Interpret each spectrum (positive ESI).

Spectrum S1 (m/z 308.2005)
98.0964,4 (C6H12N+);115.0540,10 (C9H7+);128.0621,4;140.1068,6 (C8H14NO+ (piece *OC1CC2CCC(C1)N2C));152.0620,17 (C12H8+•);165.0700,27 (C13H9+);167.0855,92 (C13H11+ (piece *C(c1ccccc1)c1ccccc1));168.0888,14;169.0647,6 (C12H9O+);308.2008,100 (C21H26NO+ precursor)
benztropine, C21H25NO, [M+H]+, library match (level 2). SMILES C1(OC(c2ccccc2)c2ccccc2)CC2CCC(C1)N2C. Retention 9.3 min.

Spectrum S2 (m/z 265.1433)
51.0233,3;95.0856,9 (C7H11+);123.0805,10 (C8H11O+);151.0754,100 (C9H11O2+);152.0787,10;247.1320,13 (C15H19O3+ loss of H2O)
The ion is C15H21O4+. Class: Benzopyrans. Estimated probability 1.00. Retention 8.8 min.

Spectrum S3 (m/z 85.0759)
53.0026,12;56.0498,73 (C3H6N+ loss of CH3N);57.0532,14;58.0655,38 (C3H8N+ loss of HCN);68.0496,13 (C4H6N+ loss of NH3);85.0761,100 (C4H9N2+ precursor)
Ion C4H9N2+, likely [M+H]+ of C4H8N2; structure open. Estimated probability 0.82. Retention 15.4 min.

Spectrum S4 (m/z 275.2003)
51.0233,15 (C4H3+);67.0543,26 (C5H7+);79.0543,24 (C6H7+);81.0699,20 (C6H9+);91.0542,50 (C7H7+);93.0700,17 (C7H9+);95.0856,15 (C7H11+);105.0699,23 (C8H9+);133.1012,16 (C10H13+);275.2003,100 (C18H27O2+ precursor)
The ion is C18H27O2+. Estimated probability 1.00. Retention 11.7 min.

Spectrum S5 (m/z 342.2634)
60.0810,15 (C3H10N+);85.0284,100 (C4H5O2+);86.0965,10 (C5H12N+);125.0003,4;184.0737,24 (C9H12O4+•);264.2686,16 (C18H34N+ loss of CH2O4);342.2641,67 (C19H36NO4+ precursor)
Ion formula probably C19H36NO4+. Estimated probability 0.75. Retention 10.7 min.

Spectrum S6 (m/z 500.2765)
56.9652,12;62.0603,51 (C2H8NO+);67.0545,17 (C5H7+);79.0543,15 (C6H7+);91.0542,19 (C7H7+);95.0487,6 (C6H7O+);98.9841,11 (H4O4P+);359.2563,32 (C23H35O3+);482.2673,31 (C25H41NO6P+ loss of H2O);500.2776,100 (C25H43NO7P+ precursor)
Fragments are those of a lysophosphatidylethanolamine. Mass fits LPE 20:5, C25H42NO7P, as [M+H]+. Retention 11.4 min.

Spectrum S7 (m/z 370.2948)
60.0810,18 (C3H10N+);71.0730,11;85.0284,100 (C4H5O2+);86.0964,24 (C5H12N+);98.9842,20;125.0000,11;184.0734,93 (C9H12O4+•);236.2375,16 (C16H30N+);264.2689,21 (C18H34N+);370.2950,64 (C21H40NO4+ precursor)
CAR 14:1, C21H39NO4, [M+H]+; acylcarnitine by its class-specific fragments. Double-bond position and branching are not determined. Retention 12.4 min.

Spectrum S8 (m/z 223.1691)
55.0546,16 (C4H7+);67.0544,48 (C5H7+);79.0543,28 (C6H7+);81.0699,100 (C6H9+);93.0701,18 (C7H9+);95.0856,50 (C7H11+);107.0853,16 (C8H11+);109.1013,43 (C8H13+);200.9724,17;223.1694,33 (C14H23O2+ precursor)
The ion is C14H23O2+. Estimated probability 1.00. Retention 10.2 min.

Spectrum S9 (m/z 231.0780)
50.0155,6;51.0233,18 (C4H3+);53.0389,6 (C4H5+);56.9651,21;57.0703,39 (C4H9+);65.0388,6 (C5H5+);84.9596,6;91.0543,13 (C7H7+);95.0494,26 (C6H7O+);175.0156,100 (C6H8O4P+ loss of C4H8)
Ion C10H16O4P+, likely [M+H]+ of C10H15O4P; structure open. Estimated probability 0.97. Retention 9.0 min.
Candidates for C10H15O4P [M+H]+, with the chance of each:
(4-tert-butylphenyl) dihydrogen phosphate, CC(C)(C)c1ccc(OP(=O)(O)O)cc1 0.07
(2-tert-butylphenyl) dihydrogen phosphate, CC(C)(C)c1ccccc1OP(=O)(O)O 0.04
other 0.89

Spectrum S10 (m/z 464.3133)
55.0546,3 (C4H7+);67.0543,4 (C5H7+);81.0698,3 (C6H9+);84.0809,2 (C5H10N+);91.0545,3 (C7H7+);95.0856,4 (C7H11+);98.9842,9 (H4O4P+);292.3001,31 (C20H38N+);310.3128,14;464.3119,100 (C23H47NO6P+ precursor)
[M+H]+ of LPE O-18:2, C23H46NO6P. Estimated probability 0.94. Retention 13.7 min.

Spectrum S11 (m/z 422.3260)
60.0810,28 (C3H10N+);67.0544,24 (C5H7+);71.0730,7;81.0698,29 (C6H9+);85.0284,100 (C4H5O2+);86.0965,14 (C5H12N+);95.0856,26 (C7H11+);109.1010,12 (C8H13+);184.0734,20 (C9H12O4+•);422.3261,98 (C25H44NO4+ precursor)
The ion is C25H44NO4+. Class: Fatty Acyls. Estimated probability 1.00. Retention 13.5 min.

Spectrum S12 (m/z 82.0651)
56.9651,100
No annotation. Retention 10.3 min.

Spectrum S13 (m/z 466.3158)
55.0546,31;76.0395,34 (C2H6NO2+);91.0542,48;105.0700,38 (C8H9+);319.2420,31 (C24H31+);337.2524,45 (C24H33O+);412.2847,98 (C26H38NO3+ loss of 3 H2O);430.2959,100 (C26H40NO4+ loss of 2 H2O);448.3061,52 (C26H42NO5+ loss of H2O);466.3163,48 (C26H44NO6+ precursor)
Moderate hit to glycocholic acid, CC(CCC(=O)NCC(=O)O)C1CCC2C3C(O)CC4CC(O)CCC4(C)C3CC(O)C12C; C26H43NO6 as [M+H]+. The formula is firmer than the structure. Retention 8.9 min.

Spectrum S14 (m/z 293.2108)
65.0388,19 (C5H5+);67.0544,41 (C5H7+);79.0543,27 (C6H7+);81.0699,35 (C6H9+);91.0543,44 (C7H7+);93.0699,26 (C7H9+);95.0491,18 (C6H7O+);95.0856,21 (C7H11+);275.2007,100 (C18H27O2+ loss of H2O);293.2107,31 (C18H29O3+ precursor)
The ion is C18H29O3+. Estimated probability 1.00. Retention 11.7 min.

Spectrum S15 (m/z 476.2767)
52.9193,4;62.0603,29 (C2H8NO+);67.0544,16 (C5H7+);79.0544,7 (C6H7+);81.0699,13 (C6H9+);91.0545,4 (C7H7+);98.9844,7 (H4O4P+);335.2585,36 (C21H35O3+);458.2650,17 (C23H41NO6P+ loss of H2O);476.2775,100 (C23H43NO7P+ precursor)
lysophosphatidylethanolamine; LPE 18:3; C23H42NO7P; [M+H]+. Retention 11.4 min.

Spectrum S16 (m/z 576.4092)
57.0702,48 (C4H9+);89.0597,51 (C4H9O2+);121.0649,14 (C8H9O+);133.0859,45 (C6H13O3+);165.0912,15 (C10H13O2+);177.1122,13 (C8H17O4+);233.1905,11 (C16H25O+);277.2164,21 (C18H29O2+);559.3888,11;576.4110,100 (C30H58NO9+ precursor)
The ion is C30H58NO9+. Estimated probability 1.00. Retention 12.7 min.

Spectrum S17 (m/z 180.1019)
56.9651,43;79.0543,9 (C6H7+);81.0702,9 (C6H9+ loss of C4H5NO2);91.0538,9 (C7H7+ loss of C3H7NO2);120.0445,96 (C7H6NO+ loss of C3H8O);121.1016,9 (C9H13+ loss of CHNO2);137.0472,62 (C7H7NO2+•);152.0705,46 (C8H10NO2+ loss of C2H4);174.9853,25;180.1018,100 (C10H14NO2+ precursor)
Ion C10H14NO2+, likely [M+H]+ of C10H13NO2; structure open. Estimated probability 0.97. Retention 9.7 min.

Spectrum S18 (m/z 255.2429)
50.0155,24 (C4H2+•);51.0233,51 (C4H3+);53.0390,27 (C4H5+);57.0702,51 (C4H9+);95.0491,84 (C6H7O+);130.1591,100 (C8H20N+);141.0005,43;158.0270,75;214.0897,60;255.2429,77 (C15H31N2O+ precursor)
Ion C15H31N2O+, likely [M+H]+ of C15H30N2O; structure open. Estimated probability 0.91. Retention 12.7 min.
Candidates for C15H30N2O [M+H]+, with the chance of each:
1,1-dibutyl-3-cyclohexylurea, CCCCN(CCCC)C(=O)NC1CCCCC1 0.45
3-cyclohexyl-1,1-bis(2-methylpropyl)urea, CC(C)CN(CC(C)C)C(=O)NC1CCCCC1 0.07
1,1-dibutyl-3-[(E)-3,3-dimethylbut-1-enyl]urea, CCCCN(CCCC)C(=O)NC=CC(C)(C)C 0.04
other 0.44

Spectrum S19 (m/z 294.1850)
55.9347,9;115.0542,11 (C9H7+);152.0620,12 (C12H8+•);165.0699,19 (C13H9+);167.0855,100 (C13H11+);168.0887,14;169.0650,4 (C12H9O+);247.9680,4;270.9840,9;294.1853,72 (C20H24NO+ precursor)
The ion is C20H24NO+. Estimated probability 0.99. Retention 9.2 min.

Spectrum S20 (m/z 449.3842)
55.0546,13 (C4H7+);61.0399,5;100.1120,8 (C6H14N+);225.1961,100 (C13H25N2O+);226.1995,11
The ion is C26H49N4O2+. Class: Organic carbonic acids and derivatives. Estimated probability 1.00. Retention 10.2 min.

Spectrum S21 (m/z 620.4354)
57.0702,61 (C4H9+);87.0441,12 (C4H7O2+);89.0597,63 (C4H9O2+);91.0542,13 (C7H7+);121.0648,12 (C8H9O+);133.0859,61 (C6H13O3+);177.1122,20 (C8H17O4+);233.1898,12 (C16H25O+);277.2165,27 (C18H29O2+);620.4362,100 (C32H62NO10+ precursor)
The ion is C32H62NO10+. Estimated probability 1.00. Retention 12.7 min.

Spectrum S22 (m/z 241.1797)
55.0546,42 (C4H7+);67.0544,57 (C5H7+);69.0700,27 (C5H9+);79.0542,41 (C6H7+);81.0699,100 (C6H9+);93.0699,35 (C7H9+);95.0855,100 (C7H11+);107.0855,58 (C8H11+);109.1012,66 (C8H13+);187.1480,43 (C14H19+ loss of 3 H2O)
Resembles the [M+H]+ spectrum of FA 18:2;O (m/z 297.2424); the precursor differs by -C4H8. That gives C14H24O3 ([M+H]+). The formula is firmer than the structure. Retention 10.3 min.

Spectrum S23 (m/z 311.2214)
55.0547,13 (C4H7+);67.0544,29 (C5H7+);69.0701,12 (C5H9+);81.0700,29 (C6H9+);91.0542,37 (C7H7+);95.0490,20 (C6H7O+);257.1906,22 (C18H25O+ loss of 3 H2O);275.2007,100 (C18H27O2+ loss of 2 H2O);276.2045,12;293.2112,30 (C18H29O3+ loss of H2O)
The ion is C18H31O4+. Estimated probability 1.00. Retention 11.7 min.

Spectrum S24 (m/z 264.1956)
56.9650,3;65.0387,46 (C5H5+);66.0423,4;92.0496,7 (C6H6N+);95.0850,4 (C7H11+);120.0444,12 (C7H6NO+);137.0471,85 (C7H7NO2+•);138.0504,6;152.0706,57 (C8H10NO2+);264.1959,100 (C16H26NO2+ precursor)
The ion is C16H26NO2+. Estimated probability 1.00. Retention 14.1 min.

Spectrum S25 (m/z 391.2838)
65.0387,22 (C5H5+);71.0857,16 (C5H11+);79.0542,18 (C6H7+);91.0543,34 (C7H7+);105.0701,19 (C8H9+);149.0235,69 (C8H5O3+);355.2631,100 (C24H35O2+ loss of 2 H2O);356.2661,23;373.2734,32 (C24H37O3+ loss of H2O);391.2856,21 (C24H39O4+ precursor)
The ion is C24H39O4+. Class: Steroids and steroid derivatives. Estimated probability 1.00. Retention 9.9 min.

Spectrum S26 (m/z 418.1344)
56.0499,6 (C3H6N+);58.0655,5 (C3H8N+);70.0652,11 (C4H8N+);83.0605,15 (C4H7N2+);97.0762,10 (C5H9N2+);98.0838,39;157.0975,33 (C7H13N2O2+);185.1287,83 (C9H17N2O2+);246.0146,6 (C13H9ClNS+);418.1351,100 (C21H25ClN3O2S+ precursor)
Level 3: related to the [M+H]+ ion of Thiopropazate, CC(=O)OCCN1CCN(CCCN2c3ccccc3Sc3ccc(Cl)cc32)CC1, with -C2H4 (-28.0313 Da). Formula C21H24ClN3O2S, [M+H]+. The scaffold is a hypothesis. Retention 8.9 min.

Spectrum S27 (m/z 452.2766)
55.0546,17 (C4H7+);62.0603,53 (C2H8NO+);67.0544,6 (C5H7+);69.0699,12 (C5H9+);81.0699,7 (C6H9+);98.9842,6 (H4O4P+);311.2579,80 (C19H35O3+);312.2624,14;434.2662,40 (C21H41NO6P+ loss of H2O);452.2773,100 (C21H43NO7P+ precursor)
[M+H]+ of LPE 16:1, C21H42NO7P (rule-based lipid annotation). Retention 11.7 min.

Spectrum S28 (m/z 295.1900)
55.0182,22 (C3H3O+);56.9651,21;57.0702,68 (C4H9+);73.0284,24 (C3H5O2+);85.0283,81 (C4H5O2+);101.0233,44 (C4H5O3+);139.1116,21 (C9H15O+);221.1173,100 (C13H17O3+ loss of C4H10O);239.1277,35 (C13H19O4+ loss of C4H8);295.1904,92 (C17H27O4+ precursor)
Ion C17H27O4+, likely [M+H]+ of C17H26O4; structure open. Estimated probability 0.83. Retention 11.0 min.

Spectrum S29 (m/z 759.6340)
60.0811,8 (C3H10N+);71.0730,6;86.0964,43 (C5H12N+);98.9841,7 (H4O4P+);104.1070,3;124.9998,32 (C2H6O4P+);184.0734,100 (C5H15NO4P+)
Fragments are those of a sphingomyelin. Mass fits SM 38:1;O2, C43H87N2O6P, as [M+H]+. Retention 13.8 min.

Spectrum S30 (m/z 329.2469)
65.0388,15 (C5H5+);67.0544,21 (C5H7+);79.0543,20 (C6H7+);81.0699,20 (C6H9+);91.0543,39 (C7H7+);93.0699,21 (C7H9+);95.0492,22 (C6H7O+);95.0856,15 (C7H11+);131.0857,15 (C10H11+);329.2477,100 (C22H33O2+ precursor)
The ion is C22H33O2+. Class: Fatty Acyls. Estimated probability 1.00. Retention 14.8 min.

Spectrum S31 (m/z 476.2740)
52.9189,4;120.9662,14;195.0030,8 (C3H9NaO6P+);313.2729,25 (C19H37O3+);314.2753,4;353.2670,3 (C19H38NaO4+);415.2205,12 (C19H37NaO6P+ loss of C2H7NO);433.2317,54 (C19H39NaO7P+ loss of C2H5N);434.2344,3;476.2745,100 (C21H44NNaO7P+ precursor)
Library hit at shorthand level: LPE 16:0 | C21H44NO7P | [M+Na]+. The spectrum gives chain length, not branching or attachment site. Retention 12.9 min.

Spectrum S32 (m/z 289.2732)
56.9652,7;57.0703,100 (C4H9+);71.0856,79 (C5H11+);85.1012,38 (C6H13+);89.0597,32;107.0703,41 (C4H11O3+);148.9055,7;173.7876,7;192.0996,7
Ion C17H37O3+, likely [M+H]+ of C17H36O3; structure open. Class: Organooxygen compounds. Estimated probability 0.98. Retention 14.5 min.
Candidates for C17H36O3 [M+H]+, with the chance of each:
2-(2-tridecoxyethoxy)ethanol, CCCCCCCCCCCCCOCCOCCO 0.27
other 0.73

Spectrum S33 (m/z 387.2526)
55.0547,7 (C4H7+);67.0545,8 (C5H7+);79.0543,7 (C6H7+);91.0544,19 (C7H7+);105.0702,16 (C8H9+);128.0623,14 (C10H8+•);227.1430,7 (C16H19O+);351.2328,8 (C24H31O2+ loss of 2 H2O);369.2419,29 (C24H33O3+ loss of H2O);387.2528,100 (C24H35O4+ precursor)
Formula only (level 4): ion C24H35O4+; adduct uncertain. Retention 10.0 min.

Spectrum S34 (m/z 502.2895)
55.0545,5;120.9659,12;164.0079,5 (C2H8NNaO4P+);195.0027,8 (C3H9NaO6P+);264.2685,6;339.2891,14 (C21H39O3+);441.2363,15 (C21H39NaO6P+ loss of C2H7NO);459.2483,52 (C21H41NaO7P+ loss of C2H5N);460.2515,9;502.2904,100 (C23H46NNaO7P+ precursor)
Tentative: LPE 18:1 (C23H46NO7P, [M+Na]+). The chain is known only by its carbons and double bonds. Retention 13.1 min.

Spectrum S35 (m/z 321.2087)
55.0182,28 (C3H3O+);57.0702,19 (C4H9+);69.0701,5 (C5H9+);71.0856,15 (C5H11+);74.9899,8 (C2H3OS+);85.1013,14 (C6H13+);102.9848,94 (C3H3O2S+);120.9954,88 (C3H5O3S+);135.0111,100 (C4H7O3S+);296.7056,4
Ion C16H33O4S+, likely [M+H]+ of C16H32O4S; structure open. Estimated probability 0.99. Retention 15.2 min.
Candidates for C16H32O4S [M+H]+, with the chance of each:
CCCCCCCCCCCCS(=O)(=O)CCC(=O)OC (in silico) 0.14
other 0.86

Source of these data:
Organism or sample type: Homo sapiens
MS platform: Q Exactive
Study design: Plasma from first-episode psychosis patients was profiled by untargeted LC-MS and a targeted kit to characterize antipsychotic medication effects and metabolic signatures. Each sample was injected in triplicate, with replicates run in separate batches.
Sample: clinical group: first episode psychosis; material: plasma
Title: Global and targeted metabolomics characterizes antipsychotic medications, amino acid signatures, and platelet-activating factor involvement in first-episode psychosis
